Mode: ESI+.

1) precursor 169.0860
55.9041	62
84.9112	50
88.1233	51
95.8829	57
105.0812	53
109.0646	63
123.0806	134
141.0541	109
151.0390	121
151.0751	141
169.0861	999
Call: The ion is C9H13O3+. Elutes at 0.4 min.
Peaks:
  169.0861 C9H13O3+ (precursor)
  151.0751 C9H11O2+ (H2O lost)
  141.0541 C7H9O3+ (C2H4 lost)
  123.0806 C8H11O+ (CH2O2 lost)
  109.0646 C7H9O+ (C2H4O2 lost)

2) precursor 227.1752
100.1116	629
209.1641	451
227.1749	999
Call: The ion is C12H23N2O2+. Elutes at 0.5 min.
Peaks:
  227.1749 C12H23N2O2+ (precursor)
  209.1641 C12H21N2O+ (H2O lost)
  100.1116 C6H14N+

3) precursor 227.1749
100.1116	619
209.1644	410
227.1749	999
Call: The ion is C12H23N2O2+. Elutes at 0.7 min.
Peaks:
  227.1749 C12H23N2O2+ (precursor)
  209.1644 C12H21N2O+ (H2O lost)
  100.1116 C6H14N+

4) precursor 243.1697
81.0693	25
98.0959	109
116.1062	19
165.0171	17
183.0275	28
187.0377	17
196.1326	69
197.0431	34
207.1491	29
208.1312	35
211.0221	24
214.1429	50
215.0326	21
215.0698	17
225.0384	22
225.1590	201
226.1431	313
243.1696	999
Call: The ion is C12H23N2O3+. Elutes at 1.0 min.
Peaks:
  243.1696 C12H23N2O3+ (precursor)
  226.1431 C12H20NO3+ (NH3 lost)
  225.1590 C12H21N2O2+ (H2O lost)
  214.1429 C11H20NO3+ (CH3N lost)
  207.1491 C12H19N2O+ (2 H2O lost)
  196.1326 C11H18NO2+ (CH5NO lost)
  116.1062 C6H14NO+
  98.0959 C6H12N+
  81.0693 C6H9+

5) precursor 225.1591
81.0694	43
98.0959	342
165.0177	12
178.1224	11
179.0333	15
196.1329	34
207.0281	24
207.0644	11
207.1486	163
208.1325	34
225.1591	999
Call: The ion is C12H21N2O2+. Elutes at 1.1 min.
Possible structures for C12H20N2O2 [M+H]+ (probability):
  11% O=C1CCCCC(=O)NCCC=CCCN1 (in silico)
  5% 1-(2-pyrrolidin-3-ylethyl)azepane-2,7-dione, O=C1CCCCC(=O)N1CCC1CCNC1
  4% 1-(2-pyrrolidin-2-ylethyl)azepane-2,7-dione, O=C1CCCCC(=O)N1CCC1CCCN1
  80% not listed
Peaks:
  225.1591 C12H21N2O2+ (precursor)
  208.1325 C12H18NO2+ (NH3 lost)
  207.1486 C12H19N2O+ (H2O lost)
  196.1329 C11H18NO2+ (CH3N lost)
  98.0959 C6H12N+
  81.0694 C6H9+

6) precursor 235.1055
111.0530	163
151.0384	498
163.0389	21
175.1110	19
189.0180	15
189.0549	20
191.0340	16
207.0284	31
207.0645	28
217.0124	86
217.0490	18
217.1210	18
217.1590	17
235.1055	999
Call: No annotation. Elutes at 1.3 min.

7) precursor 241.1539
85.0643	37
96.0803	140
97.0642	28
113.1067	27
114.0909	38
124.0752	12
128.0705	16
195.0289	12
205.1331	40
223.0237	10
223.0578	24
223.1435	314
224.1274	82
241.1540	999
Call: The ion is C12H21N2O3+. Elutes at 1.4 min.
Peaks:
  241.1540 C12H21N2O3+ (precursor)
  224.1274 C12H18NO3+ (NH3 lost)
  223.1435 C12H19N2O2+ (H2O lost)
  205.1331 C12H17N2O+ (2 H2O lost)
  128.0705 C6H10NO2+
  114.0909 C6H12NO+
  113.1067 C6H13N2+
  97.0642 C6H9O+
  96.0803 C6H10N+
  85.0643 C5H9O+

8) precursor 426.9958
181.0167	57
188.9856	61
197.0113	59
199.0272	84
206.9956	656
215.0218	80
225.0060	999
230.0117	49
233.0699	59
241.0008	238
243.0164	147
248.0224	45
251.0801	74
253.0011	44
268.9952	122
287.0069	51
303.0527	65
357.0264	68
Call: Unknown. Elutes at 1.4 min.

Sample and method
Source given for the study: environmental samples
Acquired on: LTQ Orbitrap Elite
Material: sea spray aerosol on filter
Project: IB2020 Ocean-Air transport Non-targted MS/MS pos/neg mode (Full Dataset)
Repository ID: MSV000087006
